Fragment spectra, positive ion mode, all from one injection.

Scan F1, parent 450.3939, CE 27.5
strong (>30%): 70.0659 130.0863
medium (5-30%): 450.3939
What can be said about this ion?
Composition C28H52NO3+; not identified further. Class: Carboxylic acids and derivatives. Confidence 0.98.
Annotated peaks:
  70.0659 = C4H8N+
  130.0863 = C6H12NO2+
  450.3939 = C28H52NO3+ precursor

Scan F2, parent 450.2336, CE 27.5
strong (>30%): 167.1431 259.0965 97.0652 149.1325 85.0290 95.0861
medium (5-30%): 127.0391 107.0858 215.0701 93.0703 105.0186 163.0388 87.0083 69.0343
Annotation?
Ion C20H36NO10+, likely [M+NH4]+ of C20H32O10; structure open. Confidence 0.96.
Annotated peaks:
  69.0343 = C4H5O+
  85.0290 = C4H5O2+
  87.0083 = C3H3O3+
  93.0703 = C7H9+
  95.0861 = C7H11+
  97.0652 = C6H9O+
  105.0186 = C3H5O4+
  107.0858 = C8H11+
  127.0391 = C6H7O3+
  149.1325 = C11H17+
  163.0388 = C9H7O3+
  167.1431 = C11H19O+
  215.0701 = C13H11O3+

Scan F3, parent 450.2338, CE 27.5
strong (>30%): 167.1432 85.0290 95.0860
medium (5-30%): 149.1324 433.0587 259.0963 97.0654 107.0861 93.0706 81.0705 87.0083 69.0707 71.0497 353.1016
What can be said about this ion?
Ion C20H36NO10+, likely [M+NH4]+ of C20H32O10; structure open. Confidence 0.95.
Annotated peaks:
  69.0707 = C5H9+
  71.0497 = C4H7O+
  81.0705 = C6H9+
  85.0290 = C4H5O2+
  87.0083 = C3H3O3+
  93.0706 = C7H9+
  95.0860 = C7H11+
  97.0654 = C6H9O+
  107.0861 = C8H11+
  149.1324 = C11H17+
  167.1432 = C11H19O+

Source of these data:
Species named by the depositors: Rostellularia procumbens
Instrument: Q Exactive
Study: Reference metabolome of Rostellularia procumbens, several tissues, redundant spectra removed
